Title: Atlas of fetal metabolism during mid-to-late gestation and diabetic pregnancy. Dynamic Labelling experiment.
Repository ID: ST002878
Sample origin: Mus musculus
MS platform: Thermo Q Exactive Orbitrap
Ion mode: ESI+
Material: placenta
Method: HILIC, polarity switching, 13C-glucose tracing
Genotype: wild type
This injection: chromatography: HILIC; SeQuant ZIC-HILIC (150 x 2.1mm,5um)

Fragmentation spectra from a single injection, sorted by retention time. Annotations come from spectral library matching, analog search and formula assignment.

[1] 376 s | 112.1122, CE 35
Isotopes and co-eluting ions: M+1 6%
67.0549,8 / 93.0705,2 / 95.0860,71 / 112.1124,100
Composition C7H14N+; not identified further. (p = 1.00).
Fragment ions: 67.0549 = C5H7+ loss of C2H7N; 95.0860 = C7H11+ loss of NH3; 112.1124 = precursor

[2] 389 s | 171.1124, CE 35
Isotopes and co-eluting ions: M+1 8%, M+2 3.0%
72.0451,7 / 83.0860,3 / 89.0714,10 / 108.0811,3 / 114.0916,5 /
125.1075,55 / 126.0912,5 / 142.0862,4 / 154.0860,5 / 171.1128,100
Composition C8H15N2O2+; not identified further. (p = 0.99).
Fragment ions: 72.0451 = C3H6NO+ loss of C5H9NO; 83.0860 = C6H11+ loss of C2H4N2O2; 89.0714 = C3H9N2O+ loss of C5H6O; 108.0811 = C7H10N+ loss of CH5NO2; 114.0916 = C6H12NO+ loss of C2H3NO; 125.1075 = C7H13N2+ loss of CH2O2; 126.0912 = C7H12NO+ loss of CH3NO; 142.0862 = C7H12NO2+ loss of CH3N; 154.0860 = C8H12NO2+ loss of NH3; 171.1128 = precursor

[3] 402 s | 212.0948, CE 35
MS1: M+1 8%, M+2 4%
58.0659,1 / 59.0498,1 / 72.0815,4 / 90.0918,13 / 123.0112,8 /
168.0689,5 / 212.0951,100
Composition C7H18NO4S+; not identified further. Likely class: Organic sulfonic acids and derivatives. (p = 1.00).
Fragment ions: 58.0659 = C3H8N+; 59.0498 = C3H7O+; 72.0815 = C4H10N+; 90.0918 = C4H12NO+; 123.0112 = C3H7O3S+ loss of C4H11NO; 168.0689 = C5H14NO3S+ loss of C2H4O; 212.0951 = precursor

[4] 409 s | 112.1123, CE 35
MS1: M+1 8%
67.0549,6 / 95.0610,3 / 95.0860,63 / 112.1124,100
Composition C7H14N+; not identified further. (p = 1.00).
Fragment ions: 67.0549 = C5H7+ loss of C2H7N; 95.0860 = C7H11+ loss of NH3; 112.1124 = precursor

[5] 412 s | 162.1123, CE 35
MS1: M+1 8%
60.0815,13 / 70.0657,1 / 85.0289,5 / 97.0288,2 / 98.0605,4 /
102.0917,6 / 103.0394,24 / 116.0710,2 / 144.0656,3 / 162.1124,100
Composition C7H16NO3+; not identified further. (p = 1.00).
Fragment ions: 60.0815 = C3H10N+; 70.0657 = C4H8N+ loss of C3H8O3; 85.0289 = C4H5O2+ loss of C3H11NO; 98.0605 = C5H8NO+ loss of C2H8O2; 102.0917 = C5H12NO+ loss of C2H4O2; 103.0394 = C4H7O3+ loss of C3H9N; 116.0710 = C5H10NO2+ loss of C2H6O; 162.1124 = precursor

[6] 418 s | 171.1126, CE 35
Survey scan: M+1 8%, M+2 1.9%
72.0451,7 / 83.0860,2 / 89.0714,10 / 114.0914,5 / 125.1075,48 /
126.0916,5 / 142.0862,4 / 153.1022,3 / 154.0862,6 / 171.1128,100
Composition C8H15N2O2+; not identified further. (p = 0.99).
Fragment ions: 72.0451 = C3H6NO+ loss of C5H9NO; 83.0860 = C6H11+ loss of C2H4N2O2; 89.0714 = C3H9N2O+ loss of C5H6O; 114.0914 = C6H12NO+ loss of C2H3NO; 125.1075 = C7H13N2+ loss of CH2O2; 126.0916 = C7H12NO+ loss of CH3NO; 142.0862 = C7H12NO2+ loss of CH3N; 153.1022 = C8H13N2O+ loss of H2O; 154.0862 = C8H12NO2+ loss of NH3; 171.1128 = precursor

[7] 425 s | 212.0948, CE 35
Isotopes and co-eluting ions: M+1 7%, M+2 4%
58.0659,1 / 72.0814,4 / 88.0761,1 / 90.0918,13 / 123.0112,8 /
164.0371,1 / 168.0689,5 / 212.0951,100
Composition C7H18NO4S+; not identified further. (p = 1.00).
Fragment ions: 58.0659 = C3H8N+; 72.0814 = C4H10N+; 88.0761 = C4H10NO+; 90.0918 = C4H12NO+; 123.0112 = C3H7O3S+ loss of C4H11NO; 164.0371 = C5H10NO3S+ loss of C2H8O; 168.0689 = C5H14NO3S+ loss of C2H4O; 212.0951 = precursor

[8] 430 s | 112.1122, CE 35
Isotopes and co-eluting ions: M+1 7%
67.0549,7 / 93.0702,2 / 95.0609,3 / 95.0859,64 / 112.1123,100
Composition C7H14N+; not identified further. (p = 1.00).
Fragment ions: 67.0549 = C5H7+ loss of C2H7N; 95.0859 = C7H11+ loss of NH3; 112.1123 = precursor

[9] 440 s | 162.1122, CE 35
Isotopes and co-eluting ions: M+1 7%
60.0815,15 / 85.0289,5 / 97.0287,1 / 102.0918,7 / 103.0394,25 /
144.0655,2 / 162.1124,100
Composition C7H16NO3+; not identified further. (p = 1.00).
Fragment ions: 60.0815 = C3H10N+; 85.0289 = C4H5O2+ loss of C3H11NO; 102.0918 = C5H12NO+ loss of C2H4O2; 103.0394 = C4H7O3+ loss of C3H9N; 162.1124 = precursor

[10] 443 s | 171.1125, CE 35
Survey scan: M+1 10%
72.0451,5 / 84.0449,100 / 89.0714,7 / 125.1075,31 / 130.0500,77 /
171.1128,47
Composition C8H15N2O2+; not identified further. Likely class: Carboxylic acids and derivatives. (p = 0.99).
Fragment ions: 72.0451 = C3H6NO+ loss of C5H9NO; 84.0449 = C4H6NO+ loss of C4H9NO; 89.0714 = C3H9N2O+ loss of C5H6O; 125.1075 = C7H13N2+ loss of CH2O2; 171.1128 = precursor

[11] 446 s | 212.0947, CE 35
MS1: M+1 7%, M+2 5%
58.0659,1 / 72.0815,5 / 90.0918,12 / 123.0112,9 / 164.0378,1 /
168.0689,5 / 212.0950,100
Composition C7H18NO4S+; not identified further. Likely class: Organic sulfonic acids and derivatives. (p = 1.00).
Fragment ions: 58.0659 = C3H8N+; 72.0815 = C4H10N+; 90.0918 = C4H12NO+; 123.0112 = C3H7O3S+ loss of C4H11NO; 164.0378 = C5H10NO3S+ loss of C2H8O; 168.0689 = C5H14NO3S+ loss of C2H4O; 212.0950 = precursor

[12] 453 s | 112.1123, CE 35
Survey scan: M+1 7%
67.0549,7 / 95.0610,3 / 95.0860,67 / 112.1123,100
Composition C7H14N+; not identified further. (p = 1.00).
Fragment ions: 67.0549 = C5H7+ loss of C2H7N; 95.0860 = C7H11+ loss of NH3; 112.1123 = precursor

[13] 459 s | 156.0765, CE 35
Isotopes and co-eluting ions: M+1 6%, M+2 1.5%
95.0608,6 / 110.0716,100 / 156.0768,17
[M+H]+, C6H9N3O2, NC(Cc1cnc[nH]1)C(=O)O, histidine [level 2]. Class: Organic acids and derivatives > Carboxylic acids and derivatives.
Fragment ions: 95.0608 = C5H7N2+ loss of CH3NO2; 110.0716 = C5H8N3+ histidine immonium; 156.0768 = precursor

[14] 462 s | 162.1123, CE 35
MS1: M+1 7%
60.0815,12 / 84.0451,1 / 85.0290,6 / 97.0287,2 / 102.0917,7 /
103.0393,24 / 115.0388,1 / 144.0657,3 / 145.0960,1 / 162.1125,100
Composition C7H16NO3+; not identified further. (p = 1.00).
Fragment ions: 60.0815 = C3H10N+; 85.0290 = C4H5O2+ loss of C3H11NO; 102.0917 = C5H12NO+ loss of C2H4O2; 103.0393 = C4H7O3+ loss of C3H9N; 162.1125 = precursor

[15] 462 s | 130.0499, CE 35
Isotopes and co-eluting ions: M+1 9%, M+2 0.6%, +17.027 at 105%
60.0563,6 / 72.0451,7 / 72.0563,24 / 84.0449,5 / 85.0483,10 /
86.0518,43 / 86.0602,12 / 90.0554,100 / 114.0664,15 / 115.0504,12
Composition C5H8NO3+; not identified further. This ion alone may not settle the call. (p = 0.91).
Fragment ions: 72.0451 = C3H6NO+ loss of C2H2O2; 84.0449 = C4H6NO+ loss of CH2O2; 86.0602 = C4H8NO+ loss of CO2

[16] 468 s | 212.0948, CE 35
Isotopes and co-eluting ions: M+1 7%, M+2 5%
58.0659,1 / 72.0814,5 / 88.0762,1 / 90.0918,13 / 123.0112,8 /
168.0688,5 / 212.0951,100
Composition C7H18NO4S+; not identified further. Likely class: Organic sulfonic acids and derivatives. (p = 1.00).
Fragment ions: 58.0659 = C3H8N+; 72.0814 = C4H10N+; 88.0762 = C4H10NO+; 90.0918 = C4H12NO+; 123.0112 = C3H7O3S+ loss of C4H11NO; 168.0688 = C5H14NO3S+ loss of C2H4O; 212.0951 = precursor

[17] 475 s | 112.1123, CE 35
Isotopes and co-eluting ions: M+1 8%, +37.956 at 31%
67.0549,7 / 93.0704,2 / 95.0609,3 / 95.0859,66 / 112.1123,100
Composition C7H14N+; not identified further. (p = 1.00).
Fragment ions: 67.0549 = C5H7+ loss of C2H7N; 95.0859 = C7H11+ loss of NH3; 112.1123 = precursor

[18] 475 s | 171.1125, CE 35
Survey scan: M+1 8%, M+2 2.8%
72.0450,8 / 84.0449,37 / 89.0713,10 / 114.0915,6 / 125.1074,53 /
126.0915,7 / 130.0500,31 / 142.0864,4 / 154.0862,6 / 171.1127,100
Likely formula C8H14N2O2 ([M+H]+, ion C8H15N2O2+). Likely class: Carboxylic acids and derivatives. (p = 0.95).
Structure candidates for C8H14N2O2 [M+H]+, most likely first: 0.06 2-(2-cyanoethylamino)-3-methylbutanoic acid, CC(C)C(NCCC#N)C(=O)O; 0.06 CC1=NCCCCC(C(=O)O)N1; 0.88 other
Fragment ions: 72.0450 = C3H6NO+ loss of C5H9NO; 84.0449 = C4H6NO+ loss of C4H9NO; 89.0713 = C3H9N2O+ loss of C5H6O; 114.0915 = C6H12NO+ loss of C2H3NO; 125.1074 = C7H13N2+ loss of CH2O2; 126.0915 = C7H12NO+ loss of CH3NO; 142.0864 = C7H12NO2+ loss of CH3N; 154.0862 = C8H12NO2+ loss of NH3; 171.1127 = precursor

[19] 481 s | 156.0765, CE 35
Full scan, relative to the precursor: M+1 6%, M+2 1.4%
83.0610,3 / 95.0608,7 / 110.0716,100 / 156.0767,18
Best structure, with high confidence: histidine, NC(Cc1c[nH]cn1)C(=O)O (C6H9N3O2, [M+H]+). Likely class: Carboxylic acids and derivatives. (p = 0.91).
Structure candidates for C6H9N3O2 [M+H]+, most likely first: 0.91 histidine, NC(Cc1c[nH]cn1)C(=O)O; 0.09 other
Fragment ions: 95.0608 = C5H7N2+ loss of CH3NO2; 110.0716 = C5H8N3+ histidine immonium; 156.0767 = precursor

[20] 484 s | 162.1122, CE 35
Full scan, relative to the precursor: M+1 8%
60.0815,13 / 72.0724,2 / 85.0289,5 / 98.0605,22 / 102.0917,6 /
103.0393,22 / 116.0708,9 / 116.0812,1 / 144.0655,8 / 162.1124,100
Composition C7H16NO3+; not identified further. Likely class: Organonitrogen compounds. (p = 1.00).
Fragment ions: 60.0815 = C3H10N+; 85.0289 = C4H5O2+ loss of C3H11NO; 98.0605 = C5H8NO+ loss of C2H8O2; 102.0917 = C5H12NO+ loss of C2H4O2; 103.0393 = C4H7O3+ loss of C3H9N; 116.0708 = C5H10NO2+ loss of C2H6O; 162.1124 = precursor

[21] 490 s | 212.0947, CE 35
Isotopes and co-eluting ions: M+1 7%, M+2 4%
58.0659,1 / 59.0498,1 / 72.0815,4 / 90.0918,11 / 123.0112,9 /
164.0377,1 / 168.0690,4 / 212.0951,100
Composition C7H18NO4S+; not identified further. (p = 1.00).
Fragment ions: 58.0659 = C3H8N+; 59.0498 = C3H7O+; 72.0815 = C4H10N+; 90.0918 = C4H12NO+; 123.0112 = C3H7O3S+ loss of C4H11NO; 164.0377 = C5H10NO3S+ loss of C2H8O; 168.0690 = C5H14NO3S+ loss of C2H4O; 212.0951 = precursor

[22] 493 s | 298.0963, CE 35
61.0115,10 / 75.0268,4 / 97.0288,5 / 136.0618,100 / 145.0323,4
[M+H]+ of 5'-methylthioadenosine (C11H15N5O3S); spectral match. CSCC1OC(n2cnc3c(N)ncnc32)C(O)C1O. Compound class: Nucleosides, nucleotides, and analogues / 5-deoxyribonucleosides.
Fragment ions: 61.0115 = C2H5S+; 75.0268 = C3H7S+; 97.0288 = C5H5O2+; 136.0618 = C5H6N5+ protonated adenine; 145.0323 = C6H9O2S+

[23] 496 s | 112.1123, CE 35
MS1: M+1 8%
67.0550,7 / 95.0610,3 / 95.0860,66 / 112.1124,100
Composition C7H14N+; not identified further. (p = 1.00).
Fragment ions: 67.0550 = C5H7+ loss of C2H7N; 95.0860 = C7H11+ loss of NH3; 112.1124 = precursor

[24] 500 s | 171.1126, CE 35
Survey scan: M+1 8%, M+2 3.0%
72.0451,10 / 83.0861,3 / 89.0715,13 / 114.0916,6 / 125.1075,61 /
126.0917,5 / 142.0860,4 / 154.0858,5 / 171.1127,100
Composition C8H15N2O2+; not identified further. (p = 0.99).
Fragment ions: 72.0451 = C3H6NO+ loss of C5H9NO; 83.0861 = C6H11+ loss of C2H4N2O2; 89.0715 = C3H9N2O+ loss of C5H6O; 114.0916 = C6H12NO+ loss of C2H3NO; 125.1075 = C7H13N2+ loss of CH2O2; 126.0917 = C7H12NO+ loss of CH3NO; 142.0860 = C7H12NO2+ loss of CH3N; 154.0858 = C8H12NO2+ loss of NH3; 171.1127 = precursor

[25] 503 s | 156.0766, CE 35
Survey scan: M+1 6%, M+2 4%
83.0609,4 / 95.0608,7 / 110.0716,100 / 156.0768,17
Best structure, with high confidence: histidine, NC(Cc1c[nH]cn1)C(=O)O (C6H9N3O2, [M+H]+). (p = 0.91).
Structure candidates for C6H9N3O2 [M+H]+, most likely first: 0.91 histidine, NC(Cc1c[nH]cn1)C(=O)O; 0.09 other
Fragment ions: 95.0608 = C5H7N2+ loss of CH3NO2; 110.0716 = C5H8N3+ histidine immonium; 156.0768 = precursor

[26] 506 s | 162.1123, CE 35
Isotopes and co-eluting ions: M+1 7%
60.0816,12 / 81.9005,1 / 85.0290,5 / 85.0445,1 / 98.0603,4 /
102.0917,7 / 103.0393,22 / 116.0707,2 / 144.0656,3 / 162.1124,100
Composition C7H16NO3+; not identified further. (p = 1.00).
Fragment ions: 60.0816 = C3H10N+; 85.0290 = C4H5O2+ loss of C3H11NO; 98.0603 = C5H8NO+ loss of C2H8O2; 102.0917 = C5H12NO+ loss of C2H4O2; 103.0393 = C4H7O3+ loss of C3H9N; 116.0707 = C5H10NO2+ loss of C2H6O; 162.1124 = precursor

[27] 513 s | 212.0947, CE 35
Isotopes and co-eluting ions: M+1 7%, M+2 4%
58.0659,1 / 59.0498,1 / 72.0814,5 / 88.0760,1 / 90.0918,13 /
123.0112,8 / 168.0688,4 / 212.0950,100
Composition C7H18NO4S+; not identified further. Likely class: Organic sulfonic acids and derivatives. (p = 1.00).
Fragment ions: 58.0659 = C3H8N+; 72.0814 = C4H10N+; 88.0760 = C4H10NO+; 90.0918 = C4H12NO+; 123.0112 = C3H7O3S+ loss of C4H11NO; 168.0688 = C5H14NO3S+ loss of C2H4O; 212.0950 = precursor

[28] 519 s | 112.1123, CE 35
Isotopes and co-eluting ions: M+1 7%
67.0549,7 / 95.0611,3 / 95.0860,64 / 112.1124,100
Composition C7H14N+; not identified further. (p = 1.00).
Fragment ions: 67.0549 = C5H7+ loss of C2H7N; 95.0860 = C7H11+ loss of NH3; 112.1124 = precursor

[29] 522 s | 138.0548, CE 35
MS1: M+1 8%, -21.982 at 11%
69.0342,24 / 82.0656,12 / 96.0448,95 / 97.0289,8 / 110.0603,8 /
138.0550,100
Composition C7H8NO2+; not identified further. (p = 1.00).
Fragment ions: 69.0342 = C4H5O+ loss of C3H3NO; 82.0656 = C5H8N+ loss of C2O2; 96.0448 = C5H6NO+ loss of C2H2O; 97.0289 = C5H5O2+ loss of C2H3N; 110.0603 = C6H8NO+ loss of CO; 138.0550 = precursor

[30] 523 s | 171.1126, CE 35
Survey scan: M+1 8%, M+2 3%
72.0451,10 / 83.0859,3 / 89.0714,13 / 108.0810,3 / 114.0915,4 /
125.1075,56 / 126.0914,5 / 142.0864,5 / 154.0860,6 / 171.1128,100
Composition C8H15N2O2+; not identified further. (p = 0.99).
Fragment ions: 72.0451 = C3H6NO+ loss of C5H9NO; 83.0859 = C6H11+ loss of C2H4N2O2; 89.0714 = C3H9N2O+ loss of C5H6O; 108.0810 = C7H10N+ loss of CH5NO2; 114.0915 = C6H12NO+ loss of C2H3NO; 125.1075 = C7H13N2+ loss of CH2O2; 126.0914 = C7H12NO+ loss of CH3NO; 142.0864 = C7H12NO2+ loss of CH3N; 154.0860 = C8H12NO2+ loss of NH3; 171.1128 = precursor
